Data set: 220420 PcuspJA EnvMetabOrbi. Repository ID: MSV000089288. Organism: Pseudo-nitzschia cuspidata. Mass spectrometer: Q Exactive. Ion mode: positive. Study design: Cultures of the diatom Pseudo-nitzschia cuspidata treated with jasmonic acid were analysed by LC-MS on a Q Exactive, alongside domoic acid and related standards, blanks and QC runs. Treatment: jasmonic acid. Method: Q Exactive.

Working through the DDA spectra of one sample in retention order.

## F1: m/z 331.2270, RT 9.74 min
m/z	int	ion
187.1483	100	C14H19+
101.0598	96	C5H9O2+
129.0548	65	C6H9O3+
131.0856	64	C10H11+
117.0699	53	C9H9+
145.1013	48	C11H13+
331.2271	48	C21H31O3+ precursor
299.2003	45	C20H27O2+ (CH4O lost)
129.0697	42	C10H9+
91.0543	41	C7H7+
Interpretation: Ion formula C21H31O3+; adduct and structure open. Estimated probability 1.00.

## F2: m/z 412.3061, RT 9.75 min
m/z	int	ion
123.0806	100
91.0543	62	C7H7+
164.9735	56
121.1013	52
95.0856	41	C7H11+
97.0649	39	C6H9O+
99.0442	37	C5H7O2+
139.0757	35	C8H11O2+
109.1012	35	C8H13+
320.2585	33	C20H34NO2+ (C3H8O3 lost)
Interpretation: Ion formula C23H42NO5+; adduct and structure open. Estimated probability 0.91.

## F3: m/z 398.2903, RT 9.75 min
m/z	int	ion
117.0700	100	C9H9+
131.0856	96	C10H11+
119.0857	93	C9H11+
161.0963	93	C11H13O+
91.0543	92	C7H7+
139.0755	91	C8H11O2+
133.1013	88
169.0860	77	C9H13O3+
143.0857	77	C11H11+
93.0700	72	C7H9+
Interpretation: Ion formula C22H40NO5+; adduct and structure open. Estimated probability 1.00.

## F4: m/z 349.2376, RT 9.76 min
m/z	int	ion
123.0805	100
121.1013	90
97.0649	83	C6H9O+
109.1013	72	C8H13+
95.0856	66	C7H11+
107.0857	65	C8H11+
93.0701	63	C7H9+
119.0857	63	C9H11+
349.2366	61	C21H33O4+ precursor
105.0700	55	C8H9+
Interpretation: Ion formula C21H33O4+; adduct and structure open. Estimated probability 0.99.

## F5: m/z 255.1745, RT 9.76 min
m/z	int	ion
121.1013	100
255.1750	94	C18H23O+ precursor
123.0806	84
177.1275	83	C12H17O+ (C6H6 lost)
109.1014	70	C8H13+
137.0963	59
159.1171	58	C12H15+ (C6H8O lost)
119.0859	54	C9H11+
179.1068	49
139.0754	49
Interpretation: Ion formula C18H23O+; adduct and structure open. Estimated probability 1.00.

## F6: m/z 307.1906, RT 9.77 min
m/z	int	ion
261.1853	100	C17H25O2+ (CH2O2 lost)
289.1803	95	C18H25O3+ (H2O lost)
137.0599	51	C8H9O2+
163.0756	29	C10H11O2+
123.0805	29
109.0650	26	C7H9O+
121.1014	25
307.1902	25	C18H27O4+ precursor
135.0806	22	C9H11O+
107.0856	17	C8H11+
Interpretation: Ion formula C18H27O4+; adduct and structure open. Estimated probability 0.99.

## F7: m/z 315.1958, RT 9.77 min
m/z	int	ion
233.1539	100	C15H21O2+ (C5H6O lost)
315.1951	79	C20H27O3+ precursor
121.1013	68
167.1068	59	C10H15O2+
93.0700	54	C7H9+
109.1013	52	C8H13+
131.0856	52	C10H11+
149.0963	50	C10H13O+
297.1846	43	C20H25O2+ (H2O lost)
91.0543	42	C7H7+
Interpretation: Ion formula C20H27O3+; adduct and structure open. Estimated probability 1.00.

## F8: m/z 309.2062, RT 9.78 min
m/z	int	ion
123.0805	100
121.1012	62
251.1644	53	C15H23O3+ (C3H6O lost)
163.1119	31	C11H15O+
111.0805	29	C7H11O+
113.0598	24	C6H9O2+
139.1117	23	C9H15O+
159.1170	23	C12H15+
187.1482	19	C14H19+
97.0649	17	C6H9O+
Interpretation: Ion formula C18H29O4+; adduct and structure open. Estimated probability 0.98.

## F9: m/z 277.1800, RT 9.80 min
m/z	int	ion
137.0599	100	C8H9O2+
277.1801	72	C17H25O3+ precursor
123.0805	44
121.1013	30
245.1538	25	C16H21O2+ (CH4O lost)
109.1012	25	C8H13+
81.0701	24	C6H9+
95.0856	23	C7H11+
133.1013	22
107.0856	21	C8H11+
Interpretation: Ion formula C17H25O3+; adduct and structure open. Estimated probability 0.99.

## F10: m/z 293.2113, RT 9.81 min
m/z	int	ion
275.2009	100	C18H27O2+ (H2O lost)
247.2059	23	C17H27O+ (CH2O2 lost)
163.1119	22	C11H15O+
107.0856	14	C8H11+
293.2112	13	C18H29O3+ precursor
121.1013	11
139.0754	10	C8H11O2+
147.1169	10	C11H15+
135.1169	9	C10H15+
97.0649	9	C6H9O+
Interpretation: Ion formula C18H29O3+; adduct and structure open. Estimated probability 1.00.

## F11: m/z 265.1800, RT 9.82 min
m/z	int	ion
233.1540	100	C15H21O2+ (CH4O lost)
187.1485	73	C14H19+ (C2H6O3 lost)
191.1067	59	C12H15O2+ (C4H10O lost)
123.0806	58
145.1014	53	C11H13+
109.1013	46	C8H13+
121.1012	43
265.1811	42	C16H25O3+ precursor
95.0857	41	C7H11+
159.1171	40	C12H15+
Interpretation: Ion formula C16H25O3+; adduct and structure open. Estimated probability 1.00.

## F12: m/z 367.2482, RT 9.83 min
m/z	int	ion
123.0805	100
121.1013	66
350.2365	62
211.1329	41	C12H19O3+
147.1169	40	C11H15+
251.1644	38	C15H23O3+
151.1119	29	C10H15O+
101.0598	26	C5H9O2+
113.0598	22	C6H9O2+
139.1118	22	C9H15O+
Interpretation: Ion formula C21H35O5+; adduct and structure open. Estimated probability 1.00.

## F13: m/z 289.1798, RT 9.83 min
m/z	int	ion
271.1696	100	C18H23O2+ (H2O lost)
191.1068	50	C12H15O2+ (C6H10O lost)
289.1786	33	C18H25O3+ precursor
231.1382	32	C15H19O2+ (C3H6O lost)
205.1225	20	C13H17O2+ (C5H8O lost)
147.0805	18	C10H11O+
219.1382	17	C14H19O2+ (C4H6O lost)
187.1118	14	C13H15O+
163.1119	13	C11H15O+
229.1585	10	C16H21O+ (C2H4O2 lost)
Interpretation: Ion formula C18H25O3+; adduct and structure open. Estimated probability 0.99.

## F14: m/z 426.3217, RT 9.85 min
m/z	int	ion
123.0806	100
121.1014	36
139.0756	34	C8H11O2+
109.1014	31	C8H13+
107.0856	26	C8H11+
113.0598	26	C6H9O2+
124.0841	24
97.0650	24	C6H9O+
95.0857	24	C7H11+
137.0963	22
Interpretation: Ion C24H44NO5+, likely [M+NH4]+ of C24H40O5; structure open. Estimated probability 0.99.

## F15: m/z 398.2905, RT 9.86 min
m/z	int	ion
93.0700	100	C7H9+
139.0754	84	C8H11O2+
81.0701	83	C6H9+
99.0441	78	C5H7O2+
131.0856	77	C10H11+
91.0543	68	C7H7+
79.0545	67	C6H7+
117.0699	65	C9H9+
119.0856	64	C9H11+
129.0699	61	C10H9+
Interpretation: Ion C22H40NO5+, likely [M+NH4]+ of C22H36O5; structure open. Estimated probability 0.86.
Candidates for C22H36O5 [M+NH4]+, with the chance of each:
- CCCCCC(O)C=CC1C(O)CC2OC(=CCCCC(=O)OCC)CC21: 26%
- CCC=CCC=CCC=CCC(O)C=CC(O)C(CCCC(=O)OC)OC: 9%
- none of these: 65%

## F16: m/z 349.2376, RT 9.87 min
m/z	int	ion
119.0857	100	C9H11+
91.0543	77	C7H7+
105.0700	60	C8H9+
121.1013	51
131.0856	50	C10H11+
129.0699	49	C10H9+
123.0807	49
93.0700	47	C7H9+
95.0856	45	C7H11+
117.0700	44	C9H9+
Interpretation: Ion C21H33O4+, likely [M+H]+ of C21H32O4; structure open. Estimated probability 0.83.

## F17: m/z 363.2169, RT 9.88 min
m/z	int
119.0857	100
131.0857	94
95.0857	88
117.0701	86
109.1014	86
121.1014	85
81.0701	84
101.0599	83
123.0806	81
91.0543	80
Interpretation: No annotation.

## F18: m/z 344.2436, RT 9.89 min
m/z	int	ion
277.1799	100	C17H25O3+ (CH9NO2 lost)
137.0597	63	C8H9O2+
295.1904	39	C17H27O4+ (CH7NO lost)
249.1850	14	C16H25O2+ (C2H9NO3 lost)
231.1744	14	C16H23O+
111.0441	10	C6H7O2+
203.1795	9	C15H23+
309.2060	6	C18H29O4+ (H2O + NH3 lost)
161.0961	5	C11H13O+
147.1168	5	C11H15+
Interpretation: Ion formula C18H34NO5+; adduct and structure open. Estimated probability 1.00.

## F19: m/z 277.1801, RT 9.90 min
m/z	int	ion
137.0599	100	C8H9O2+
245.1541	13	C16H21O2+ (CH4O lost)
277.1812	13	C17H25O3+ precursor
81.0701	12	C6H9+
111.0442	12	C6H7O2+
199.1483	12	C15H19+ (C2H6O3 lost)
231.1747	9	C16H23O+ (CH2O2 lost)
161.0964	7	C11H13O+
109.0649	7	C7H9O+
203.1797	6	C15H23+ (C2H2O3 lost)
Interpretation: Ion formula C17H25O3+; adduct and structure open. Estimated probability 1.00.

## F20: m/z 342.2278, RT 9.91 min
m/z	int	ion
275.1645	100	C17H23O3+ (CH9NO2 lost)
279.1961	99	C17H27O3+ (CH5NO2 lost)
293.1751	70	C17H25O4+ (CH7NO lost)
325.2017	53	C18H29O5+ (NH3 lost)
229.1591	51	C16H21O+
247.1696	37	C16H23O2+ (C2H9NO3 lost)
149.0963	37	C10H13O+
139.0755	27	C8H11O2+
257.1540	25	C17H21O2+ (CH11NO3 lost)
191.1069	21
Interpretation: Ion C18H32NO5+, likely [M+NH4]+ of C18H28O5; structure open. Estimated probability 0.98.

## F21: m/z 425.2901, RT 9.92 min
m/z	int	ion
123.0805	100
121.1013	24
113.0598	17	C6H9O2+
251.1644	16	C15H23O3+
211.1330	14	C12H19O3+
101.0599	12	C5H9O2+
141.0911	10	C8H13O2+
147.1169	10	C11H15+
109.1013	8	C8H13+
151.1119	7	C10H15O+
Interpretation: Ion formula C24H41O6+; adduct and structure open. Estimated probability 0.99.

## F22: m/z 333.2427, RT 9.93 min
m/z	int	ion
101.0598	100	C5H9O2+
189.1640	93	C14H21+
129.0548	74	C6H9O3+
119.0857	63	C9H11+
301.2162	57	C20H29O2+ (CH4O lost)
283.2057	41	C20H27O+ (CH6O2 lost)
117.0700	40	C9H9+
131.0857	38	C10H11+
265.1954	36	C20H25+ (CH8O3 lost)
91.0543	35	C7H7+
Interpretation: Ion formula C21H33O3+; adduct and structure open. Estimated probability 1.00.

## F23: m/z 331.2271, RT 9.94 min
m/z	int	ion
187.1483	100	C14H19+
101.0599	96	C5H9O2+
129.0548	64	C6H9O3+
131.0857	64	C10H11+
117.0700	50	C9H9+
145.1014	49	C11H13+
331.2272	45	C21H31O3+ precursor
299.2004	42	C20H27O2+ (CH4O lost)
91.0543	42	C7H7+
129.0697	40	C10H9+
Interpretation: Ion formula C21H31O3+; adduct and structure open. Estimated probability 1.00.

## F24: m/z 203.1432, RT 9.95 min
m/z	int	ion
185.1327	100	C14H17+ (H2O lost)
203.1434	100	C14H19O+ precursor
170.1093	46	C13H14+•
157.1015	9	C12H13+ (C2H6O lost)
161.0964	5	C11H13O+ (C3H6 lost)
159.1170	5	C12H15+ (C2H4O lost)
83.0494	5	C5H7O+
161.1328	5	C12H17+ (C2H2O lost)
133.1013	5
173.1328	4	C13H17+ (CH2O lost)
Interpretation: Ion formula C14H19O+; adduct and structure open. Estimated probability 1.00.

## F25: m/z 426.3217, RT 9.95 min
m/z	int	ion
123.0806	100
139.0755	37	C8H11O2+
121.1013	36
124.0840	31
109.1014	27	C8H13+
101.0599	23	C5H9O2+
113.0599	21	C6H9O2+
99.0442	21	C5H7O2+
97.0649	21	C6H9O+
137.0963	20
Interpretation: Ion C24H44NO5+, likely [M+NH4]+ of C24H40O5; structure open. Estimated probability 0.99.

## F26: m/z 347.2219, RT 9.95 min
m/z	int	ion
347.2204	100	C21H31O4+ precursor
101.0598	71	C5H9O2+
95.0857	43	C7H11+
129.0548	41	C6H9O3+
109.1013	40	C8H13+
81.0701	34	C6H9+
93.0700	33	C7H9+
79.0545	33	C6H7+
97.0650	30	C6H9O+
149.0963	30	C10H13O+
Interpretation: Ion formula C21H31O4+; adduct and structure open. Estimated probability 1.00.

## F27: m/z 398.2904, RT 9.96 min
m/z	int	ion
99.0442	100	C5H7O2+
131.0704	82	C6H11O3+
109.1014	67	C8H13+
101.0598	65	C5H9O2+
123.0806	61
95.0857	49	C7H11+
131.0857	47	C10H11+
121.1013	46
93.0700	44	C7H9+
119.0857	44	C9H11+
Interpretation: Ion formula C22H40NO5+; adduct and structure open. Estimated probability 0.99.

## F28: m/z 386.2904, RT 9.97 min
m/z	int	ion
90.0551	100	C3H8NO2+
261.2217	52	C18H29O+
121.1013	44
368.2801	38	C21H38NO4+ (H2O lost)
95.0856	37	C7H11+
81.0702	35	C6H9+
279.2321	33	C18H31O2+
313.1201	28
93.0700	23	C7H9+
107.0856	23	C8H11+
Interpretation: Ion C21H40NO5+, likely [M+H]+ of C21H39NO5; structure open. Likely class: Carboxylic acids and derivatives. Estimated probability 0.97.

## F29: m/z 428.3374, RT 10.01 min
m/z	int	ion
109.1013	100	C8H13+
123.0806	73
169.0863	67	C9H13O3+
121.1013	59
95.0857	54	C7H11+
109.0650	46	C7H9O+
137.0963	43
107.0857	41	C8H11+
123.1169	40	C9H15+
147.1169	35	C11H15+
Interpretation: Ion formula C24H46NO5+; adduct and structure open. Estimated probability 0.99.

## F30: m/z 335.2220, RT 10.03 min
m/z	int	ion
123.0806	100
109.1014	29	C8H13+
121.1013	24
139.0756	23	C8H11O2+
119.0857	20	C9H11+
335.2204	19	C20H31O4+ precursor
95.0856	19	C7H11+
254.1992	16
91.0543	15	C7H7+
107.0856	15	C8H11+
Interpretation: Ion formula C20H31O4+; adduct and structure open. Estimated probability 0.98.
